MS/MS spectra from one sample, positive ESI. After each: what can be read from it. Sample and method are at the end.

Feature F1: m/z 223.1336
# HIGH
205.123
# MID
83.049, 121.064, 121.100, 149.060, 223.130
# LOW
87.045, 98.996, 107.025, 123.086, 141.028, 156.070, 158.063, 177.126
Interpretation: Composition C13H19O3+; not identified further. Retention 174 s.
Assigned peaks: 205.123 C13H17O2+ (H2O lost); 177.126 C12H17O+ (CH2O2 lost); 149.060 C9H9O2+ (C4H10O lost); 83.049 C5H7O+

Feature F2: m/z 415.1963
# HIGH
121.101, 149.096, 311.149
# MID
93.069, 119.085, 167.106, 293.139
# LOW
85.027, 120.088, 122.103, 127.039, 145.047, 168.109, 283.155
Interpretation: Composition C20H31O9+; not identified further. Retention 184 s.
Assigned peaks: 311.149 C16H23O6+; 293.139 C16H21O5+; 283.155 C15H23O5+; 167.106 C10H15O2+; 149.096 C10H13O+; 127.039 C6H7O3+; 121.101 C9H13+; 119.085 C9H11+; 93.069 C7H9+

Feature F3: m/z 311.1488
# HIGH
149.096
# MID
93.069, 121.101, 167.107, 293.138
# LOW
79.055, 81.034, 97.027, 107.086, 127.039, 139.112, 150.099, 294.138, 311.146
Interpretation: Composition C16H23O6+; not identified further. Retention 186 s.
Assigned peaks: 311.146 C16H23O6+ (precursor); 293.138 C16H21O5+ (H2O lost); 167.107 C10H15O2+; 149.096 C10H13O+; 139.112 C9H15O+; 127.039 C6H7O3+; 121.101 C9H13+; 107.086 C8H11+; 93.069 C7H9+; 81.034 C5H5O+; 79.055 C6H7+

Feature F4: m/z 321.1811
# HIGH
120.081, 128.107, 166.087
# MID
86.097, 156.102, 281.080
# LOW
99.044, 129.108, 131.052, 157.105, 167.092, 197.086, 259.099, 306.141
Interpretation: Likely formula C17H24N2O4 ([M+H]+, ion C17H25N2O4+). Likely class: Carboxylic acids and derivatives. Retention 205 s.
Assigned peaks: 166.087 C9H12NO2+; 156.102 C8H14NO2+; 128.107 C7H14NO+; 120.081 C8H10N+; 86.097 C5H12N+
Possible structures for C17H24N2O4 [M+H]+ (probability): CC(=O)NC(CC(C)C)C(=O)NC(Cc1ccccc1)C(=O)O (0.20); CCC(C)C(NC(C)=O)C(=O)NC(Cc1ccccc1)C(=O)O (in silico) (0.16); none of these (0.64)

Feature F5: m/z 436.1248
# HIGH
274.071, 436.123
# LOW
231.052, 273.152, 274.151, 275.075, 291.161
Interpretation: Likely formula C20H21NO10 ([M+H]+, ion C20H22NO10+). Retention 207 s.
Assigned peaks: 436.123 C20H22NO10+ (precursor); 274.071 C14H12NO5+

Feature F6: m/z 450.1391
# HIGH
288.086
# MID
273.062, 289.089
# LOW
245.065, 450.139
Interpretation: Likely formula C21H23NO10 ([M+H]+, ion C21H24NO10+). Retention 209 s.
Assigned peaks: 450.139 C21H24NO10+ (precursor); 288.086 C15H14NO5+; 273.062 C14H11NO5+•

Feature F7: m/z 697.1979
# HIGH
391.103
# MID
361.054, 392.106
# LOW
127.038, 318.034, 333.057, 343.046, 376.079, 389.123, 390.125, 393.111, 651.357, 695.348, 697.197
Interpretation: Likely formula C31H36O18 ([M+H]+, ion C31H37O18+). Retention 226 s.
Assigned peaks: 697.197 C31H37O18+ (precursor); 391.103 C19H19O9+; 389.123 C20H21O8+; 361.054 C17H13O9+; 343.046 C17H11O8+; 127.038 C6H7O3+
Possible structures for C31H36O18 [M+H]+ (probability): COc1cc(-c2oc3c(OC)c(O)c(OC)c(OC)c3c(=O)c2OC2OC(COC(=O)CC(C)(O)CC(=O)O)C(O)C(O)C2O)ccc1O (0.26); none of these (0.74)

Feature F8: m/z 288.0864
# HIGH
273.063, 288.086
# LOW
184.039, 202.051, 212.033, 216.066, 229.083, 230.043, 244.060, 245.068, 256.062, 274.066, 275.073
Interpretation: Likely formula C15H13NO5 ([M+H]+, ion C15H14NO5+). Retention 256 s.
Assigned peaks: 288.086 C15H14NO5+ (precursor); 273.063 C14H11NO5+•; 256.062 C14H10NO4+ (CH4O lost); 245.068 C13H11NO4+•; 244.060 C13H10NO4+ (C2H4O lost); 216.066 C12H10NO3+ (C3H4O2 lost); 184.039 C11H6NO2+

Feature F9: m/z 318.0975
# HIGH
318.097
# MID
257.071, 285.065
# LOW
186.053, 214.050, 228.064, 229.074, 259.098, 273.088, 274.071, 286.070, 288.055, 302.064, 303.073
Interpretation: Likely formula C16H15NO6 ([M+H]+, ion C16H16NO6+). Likely class: Quinolines and derivatives. Retention 261 s.
Assigned peaks: 318.097 C16H16NO6+ (precursor); 303.073 C15H13NO6+•; 285.065 C15H11NO5+•; 274.071 C14H12NO5+ (C2H4O lost); 259.098 C15H15O4+ (CHNO2 lost); 229.074 C13H11NO3+•; 228.064 C10H12O6+•; 214.050 C12H8NO3+; 186.053 C8H10O5+•

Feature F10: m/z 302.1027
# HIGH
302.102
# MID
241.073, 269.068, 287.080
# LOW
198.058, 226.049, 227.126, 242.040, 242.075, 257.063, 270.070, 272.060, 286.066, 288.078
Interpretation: Likely formula C16H15NO5 ([M+H]+, ion C16H16NO5+). Likely class: Quinolines and derivatives. Retention 262 s.
Assigned peaks: 302.102 C16H16NO5+ (precursor); 287.080 C15H13NO5+•; 269.068 C15H11NO4+•; 241.073 C14H11NO3+•; 226.049 C13H8NO3+ (C3H8O2 lost)
Possible structures for C16H15NO5 [M+H]+ (probability): Citpressine I, COc1cc(O)c2c(=O)c3ccc(O)c(OC)c3n(C)c2c1 (0.15); grandisine I, COc1cc(O)c2c(=O)c3ccc(OC)c(O)c3n(C)c2c1 (0.05); none of these (0.80)

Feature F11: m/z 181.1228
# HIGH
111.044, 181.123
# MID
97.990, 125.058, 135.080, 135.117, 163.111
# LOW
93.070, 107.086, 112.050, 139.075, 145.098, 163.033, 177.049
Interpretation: Composition C11H17O2+; not identified further. Retention 268 s.
Assigned peaks: 181.123 C11H17O2+ (precursor); 163.111 C11H15O+ (H2O lost); 139.075 C8H11O2+ (C3H6 lost); 135.117 C10H15+ (CH2O2 lost); 135.080 C9H11O+ (C2H6O lost); 111.044 C6H7O2+ (C5H10 lost); 107.086 C8H11+ (C3H6O2 lost); 93.070 C7H9+ (C4H8O2 lost)

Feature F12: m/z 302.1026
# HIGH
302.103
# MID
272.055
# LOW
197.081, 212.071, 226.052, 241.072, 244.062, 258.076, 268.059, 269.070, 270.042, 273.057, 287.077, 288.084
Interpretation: Likely formula C16H15NO5 ([M+H]+, ion C16H16NO5+). Likely class: Quinolines and derivatives. Retention 296 s.
Assigned peaks: 302.103 C16H16NO5+ (precursor); 272.055 C14H10NO5+ (C2H6 lost); 269.070 C15H11NO4+•; 268.059 C15H10NO4+ (CH6O lost); 258.076 C14H12NO4+ (C2H4O lost); 244.062 C13H10NO4+ (C3H6O lost); 212.071 C13H10NO2+ (C3H6O3 lost); 197.081 C10H13O4+
Possible structures for C16H15NO5 [M+H]+ (probability): Citrusinine I, COc1cc(O)c2c(=O)c3cccc(O)c3n(C)c2c1OC (0.30); 1,5-dihydroxy-2,3-dimethoxy-10-methyl-9-acridone, COc1cc2c(c(O)c1OC)c(=O)c1cccc(O)c1n2C (0.06); none of these (0.64)

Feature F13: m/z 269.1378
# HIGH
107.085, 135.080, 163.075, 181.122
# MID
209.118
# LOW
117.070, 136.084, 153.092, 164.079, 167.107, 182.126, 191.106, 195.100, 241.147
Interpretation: Composition C14H21O5+; not identified further. Retention 332 s.
Assigned peaks: 209.118 C12H17O3+ (C2H4O2 lost); 191.106 C12H15O2+ (C2H6O3 lost); 181.122 C11H17O2+ (C3H4O3 lost); 167.107 C10H15O2+; 163.075 C10H11O2+; 135.080 C9H11O+; 117.070 C9H9+; 107.085 C8H11+

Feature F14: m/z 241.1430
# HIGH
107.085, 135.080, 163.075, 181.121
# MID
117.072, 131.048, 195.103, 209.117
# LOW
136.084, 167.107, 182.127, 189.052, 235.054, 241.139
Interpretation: Likely formula C13H20O4 ([M+H]+, ion C13H21O4+). Retention 333 s.
Assigned peaks: 209.117 C12H17O3+ (CH4O lost); 195.103 C11H15O3+ (C2H6O lost); 181.121 C11H17O2+ (C2H4O2 lost); 167.107 C10H15O2+ (C3H6O2 lost); 163.075 C10H11O2+ (C3H10O2 lost); 135.080 C9H11O+; 107.085 C8H11+

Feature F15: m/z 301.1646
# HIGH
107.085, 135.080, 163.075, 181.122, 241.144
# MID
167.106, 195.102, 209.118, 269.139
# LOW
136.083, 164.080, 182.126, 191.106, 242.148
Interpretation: Likely formula C15H24O6 ([M+H]+, ion C15H25O6+). Retention 334 s.
Assigned peaks: 269.139 C14H21O5+ (CH4O lost); 241.144 C13H21O4+ (C2H4O2 lost); 209.118 C12H17O3+ (C3H8O3 lost); 195.102 C11H15O3+; 191.106 C12H15O2+; 181.122 C11H17O2+; 167.106 C10H15O2+; 163.075 C10H11O2+; 135.080 C9H11O+; 107.085 C8H11+

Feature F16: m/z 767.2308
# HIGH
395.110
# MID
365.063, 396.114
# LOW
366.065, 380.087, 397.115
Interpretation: Composition C40H40NaO14+; not identified further. Likely class: Flavonoids. Retention 340 s.
Assigned peaks: 395.110 C20H20NaO7+; 380.087 C19H17NaO7+•; 365.063 C18H14NaO7+

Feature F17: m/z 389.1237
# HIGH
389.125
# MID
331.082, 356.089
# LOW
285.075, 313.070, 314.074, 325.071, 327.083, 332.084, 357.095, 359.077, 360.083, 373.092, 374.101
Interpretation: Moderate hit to Artemetin, O(C)c1cc2oc(-c3ccc(OC)c(OC)c3)c(OC)c(=O)c2c(O)c1OC; C20H20O8 as [M+H]+. The formula is firmer than the structure. (Phenylpropanoids and polyketides > Flavonoids). Retention 351 s.
Assigned peaks: 389.125 C20H21O8+ (precursor); 374.101 C19H18O8+•; 373.092 C19H17O8+ (CH4 lost); 359.077 C18H15O8+ (C2H6 lost); 356.089 C19H16O7+•; 331.082 C17H15O7+ (C3H6O lost); 325.071 C18H13O6+ (C2H8O2 lost); 313.070 C17H13O6+ (C3H8O2 lost); 285.075 C16H13O5+

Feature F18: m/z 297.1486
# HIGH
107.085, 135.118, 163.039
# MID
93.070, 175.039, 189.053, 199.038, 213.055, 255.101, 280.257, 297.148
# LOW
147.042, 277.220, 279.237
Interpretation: Composition C19H21O3+; not identified further. Retention 367 s.
Assigned peaks: 255.101 C16H15O3+ (C3H6 lost); 213.055 C13H9O3+ (C6H12 lost); 199.038 C12H7O3+ (C7H14 lost); 175.039 C10H7O3+; 163.039 C9H7O3+; 135.118 C10H15+; 107.085 C8H11+; 93.070 C7H9+

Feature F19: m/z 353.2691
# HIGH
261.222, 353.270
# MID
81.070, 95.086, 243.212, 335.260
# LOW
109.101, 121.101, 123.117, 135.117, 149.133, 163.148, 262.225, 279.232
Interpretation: Composition C21H37O4+; not identified further. Likely class: Fatty Acyls. Retention 370 s.
Assigned peaks: 353.270 C21H37O4+ (precursor); 335.260 C21H35O3+ (H2O lost); 279.232 C18H31O2+ (C3H6O2 lost); 261.222 C18H29O+ (C3H8O3 lost); 243.212 C18H27+; 163.148 C12H19+; 149.133 C11H17+; 135.117 C10H15+; 123.117 C9H15+; 121.101 C9H13+; 109.101 C8H13+; 95.086 C7H11+; 81.070 C6H9+

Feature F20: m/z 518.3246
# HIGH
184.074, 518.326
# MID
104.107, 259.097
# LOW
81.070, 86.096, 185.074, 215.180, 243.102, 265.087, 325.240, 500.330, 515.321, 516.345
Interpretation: Lipid: LPC 18:3 (C26H48NO7P, [M+H]+). Double-bond position and branching are not determined. Retention 389 s.
Assigned peaks: 518.326 C26H49NO7P+ (precursor); 259.097 C15H15O4+; 243.102 C15H15O3+; 215.180 C16H23+; 184.074 C5H15NO4P+; 104.107 C5H14NO+; 86.096 C5H12N+; 81.070 C6H9+

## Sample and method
Species: Citrus sinensis
Acquired on: maXis 4G
Preparation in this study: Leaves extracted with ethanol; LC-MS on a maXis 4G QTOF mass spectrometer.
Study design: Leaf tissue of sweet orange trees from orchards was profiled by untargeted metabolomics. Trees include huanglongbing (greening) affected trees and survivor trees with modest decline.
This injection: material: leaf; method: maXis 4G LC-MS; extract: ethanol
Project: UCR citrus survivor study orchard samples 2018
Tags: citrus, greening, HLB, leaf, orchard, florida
